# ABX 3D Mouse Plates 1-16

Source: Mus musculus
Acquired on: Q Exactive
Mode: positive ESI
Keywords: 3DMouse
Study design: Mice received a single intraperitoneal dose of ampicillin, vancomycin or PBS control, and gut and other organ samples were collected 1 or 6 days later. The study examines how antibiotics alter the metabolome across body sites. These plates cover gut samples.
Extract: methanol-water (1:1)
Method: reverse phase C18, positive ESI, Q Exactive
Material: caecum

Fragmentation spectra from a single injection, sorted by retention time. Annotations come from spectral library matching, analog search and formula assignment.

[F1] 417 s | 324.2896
strong (>30%): 62.061 [C2H8NO+]
medium (5-30%): 324.290 [C20H38NO2+ (precursor)] 95.086 [C7H11+] 81.070 [C6H9+] 67.055 [C5H7+]
weak (<5%): 109.101 [C8H13+] 307.262 69.070 306.279
Best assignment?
Lipid NAE 18:2 (C20H37NO2, [M+H]+); chains and positions are not fixed.

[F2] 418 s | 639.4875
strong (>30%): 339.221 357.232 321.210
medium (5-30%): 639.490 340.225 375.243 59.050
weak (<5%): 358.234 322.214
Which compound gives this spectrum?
No annotation.

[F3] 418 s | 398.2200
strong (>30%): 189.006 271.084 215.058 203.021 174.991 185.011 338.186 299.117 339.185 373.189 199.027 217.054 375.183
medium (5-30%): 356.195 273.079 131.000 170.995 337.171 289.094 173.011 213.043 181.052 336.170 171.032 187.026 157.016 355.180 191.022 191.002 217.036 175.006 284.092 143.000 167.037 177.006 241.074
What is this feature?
Not annotated.

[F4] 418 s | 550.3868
strong (>30%): 184.074 [C5H15NO4P+] 104.107 [C5H14NO+]
medium (5-30%): 86.097 [C5H12N+] 550.387 [C28H57NO7P+ (precursor)] 125.000 [C2H6O4P+] 60.081 [C3H10N+]
weak (<5%): 532.378
What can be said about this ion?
Fragments are those of a lysophosphatidylcholine. Mass fits LPC 20:1, C28H56NO7P, as [M+H]+. Double-bond position and branching are not determined.

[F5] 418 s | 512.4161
strong (>30%): 89.060 [C4H9O2+] 133.086 [C6H13O3+]
medium (5-30%): 327.202 [C14H31O8+] 177.113 [C8H17O4+] 339.290
weak (<5%): 340.294 239.150 283.176 87.044
What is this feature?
Ion C26H58NO8+, likely [M+NH4]+ of C26H54O8; structure open. Likely class: Organooxygen compounds.
Ranked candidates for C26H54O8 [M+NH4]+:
Dodecylheptaglycol, CCCCCCCCCCCCOCCOCCOCCOCCOCCOCCOCCO: 0.30
CCCCCCCCCCC(C)OCCOCCOCCOCCOCCOCCOCCO (in silico): 0.05
other: 0.65

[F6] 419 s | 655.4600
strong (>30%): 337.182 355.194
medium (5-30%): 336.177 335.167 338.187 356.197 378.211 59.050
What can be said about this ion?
Unassigned.

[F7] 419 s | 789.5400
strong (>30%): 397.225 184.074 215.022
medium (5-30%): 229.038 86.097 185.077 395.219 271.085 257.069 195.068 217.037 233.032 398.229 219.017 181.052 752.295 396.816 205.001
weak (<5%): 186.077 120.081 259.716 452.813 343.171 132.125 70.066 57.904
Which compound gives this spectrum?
Unknown.

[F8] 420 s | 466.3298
strong (>30%): 294.316 [C20H40N+] 312.326 [C20H42NO+]
medium (5-30%): 448.319 [C23H47NO5P+] 466.331 [C23H49NO6P+ (precursor)] 84.080 295.319 155.011 [C3H8O5P+] 392.293 [C20H43NO4P+]
weak (<5%): 317.245 313.329
Best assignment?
Ion C23H49NO6P+, likely [M+H]+ of C23H48NO6P; structure open.

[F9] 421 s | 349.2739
strong (>30%): 349.274 [C22H37O3+ (precursor)] 179.143 [C12H19O+]
medium (5-30%): 123.080 [C8H11O+] 293.212 [C18H29O3+] 95.085 [C7H11+]
weak (<5%): 81.070 [C6H9+] 69.070 [C5H9+] 133.101 [C10H13+] 109.065 [C7H9O+] 331.262 59.050 [C3H7O+] 119.085 [C9H11+] 67.055 [C5H7+] 193.159 [C13H21O+] 93.070 [C7H9+] 125.040 187.166 319.742 121.100
Which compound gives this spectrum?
Composition C22H37O3+; not identified further.

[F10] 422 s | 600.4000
strong (>30%): 184.074 [C5H15NO4P+] 104.107 [C5H14NO+]
medium (5-30%): 86.097 [C5H12N+] 89.060 59.050 [C3H7O+] 133.086 131.070 [C6H11O3+]
weak (<5%): 144.087 594.992 507.113 574.017 80.059 519.724 128.826 143.144 61.048
What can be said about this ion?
LPC 24:4, C32H58NO7P, [M+H]+; lysophosphatidylcholine by its class-specific fragments.

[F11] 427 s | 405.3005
strong (>30%): 163.076 [C10H11O2+] 123.044 [C7H7O2+] 149.060 [C9H9O2+] 387.289 [C25H39O3+]
medium (5-30%): 109.101 [C8H13+] 369.280 [C25H37O2+] 95.086 [C7H11+] 81.070 [C6H9+] 177.092 [C11H13O2+] 121.101 [C9H13+]
weak (<5%): 107.085 [C8H11+] 83.086 [C6H11+] 388.293 93.070 150.064 69.070 124.047 135.117 185.947 164.078 376.196 67.055
Annotation?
Composition C25H41O4+; not identified further. Likely class: Fatty Acyls.

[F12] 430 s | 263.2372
strong (>30%): 263.237 [C18H31O+ (precursor)] 81.070 [C6H9+] 245.226 [C18H29+] 95.085 [C7H11+] 67.055 [C5H7+] 109.101 [C8H13+] 121.101 [C9H13+]
medium (5-30%): 107.086 [C8H11+] 135.117 [C10H15+] 147.117 [C11H15+] 57.070 [C4H9+] 123.117 [C9H15+] 133.101 [C10H13+] 161.133 [C12H17+] 69.070 [C5H9+] 163.149 [C12H19+] 93.070 [C7H9+] 119.086 [C9H11+] 105.070 [C8H9+] 175.147 141.127 [C9H17O+] 71.086 [C5H11+] 79.054 [C6H7+] 137.133 [C10H17+] 57.034 [C3H5O+]
What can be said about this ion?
Composition C18H31O+; not identified further. Likely class: Fatty Acyls.

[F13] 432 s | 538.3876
strong (>30%): 184.074 [C5H15NO4P+] 104.107 [C5H14NO+]
medium (5-30%): 86.097 [C5H12N+] 538.387 [C27H57NO7P+ (precursor)]
weak (<5%): 60.081 [C3H10N+] 445.743 88.900 335.828
What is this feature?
LPC 19:0, C27H56NO7P, [M+H]+; lysophosphatidylcholine by its class-specific fragments.

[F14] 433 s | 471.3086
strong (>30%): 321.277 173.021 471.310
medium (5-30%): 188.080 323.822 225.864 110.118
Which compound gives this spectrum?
Unknown.

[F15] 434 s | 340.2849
strong (>30%): 340.285 [C20H38NO3+ (precursor)]
medium (5-30%): 60.045 [C2H6NO+] 298.273 [C18H36NO2+] 69.070 [C5H9+] 83.086 [C6H11+] 95.086 [C7H11+] 81.070 [C6H9+] 97.101 [C7H13+] 109.101 [C8H13+] 280.264 [C18H34NO+] 57.070 [C4H9+] 55.055 [C4H7+] 142.159 [C9H20N+] 263.238 [C18H31O+] 111.117 [C8H15+] 107.086 [C8H11+]
weak (<5%): 67.055 [C5H7+] 57.034 [C3H5O+] 172.134 [C9H18NO2+] 135.117 [C10H15+] 133.101 [C10H13+] 121.101 [C9H13+] 93.070 [C7H9+] 322.273 71.086 [C5H11+] 123.117 [C9H15+] 163.149 [C12H19+] 125.097 [C8H13O+] 85.101 [C6H13+] 105.070 [C8H9+] 165.127 [C11H17O+] 91.054 [C7H7+] 68.020 81.116
Identity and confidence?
Ion C20H38NO3+, likely [M+H]+ of C20H37NO3; structure open.

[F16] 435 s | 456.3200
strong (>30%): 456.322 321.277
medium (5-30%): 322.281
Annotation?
No annotation.

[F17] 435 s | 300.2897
strong (>30%): 62.061 [C2H8NO+]
medium (5-30%): 283.263 [C18H35O2+] 300.290 [C18H38NO2+ (precursor)] 57.070 [C4H9+] 71.086 [C5H11+]
weak (<5%): 95.086 [C7H11+] 85.101 [C6H13+] 282.279 [C18H36NO+]
What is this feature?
[M+H]+, C18H37NO2, C(CCCCC)CCCCCCCCCC(=O)NCCO, Palmitoylethanolamide [level 2] The spectrum does not place double bonds or branches.

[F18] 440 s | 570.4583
strong (>30%): 89.060 [C4H9O2+] 133.086 [C6H13O3+]
medium (5-30%): 177.112 [C8H17O4+] 371.228 [C16H35O9+]
Which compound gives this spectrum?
Ion C29H64NO9+, likely [M+NH4]+ of C29H60O9; structure open.
Ranked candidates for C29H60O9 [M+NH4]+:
CCCCCCCCCCCC(C)OCCOCCOCCOCCOCCOCCOCCOCCO: 0.26
CCCCCCCCCCCCCOCCOCCOCCOCCOCCOCCOCCOCCO: 0.14
CCCCCCCCCCC(CC)OCCOCCOCCOCCOCCOCCOCCOCCO (in silico): 0.04
CCCCCCC(CCCCCC)OCCOCCOCCOCCOCCOCCOCCOCCO (in silico): 0.03
other: 0.53
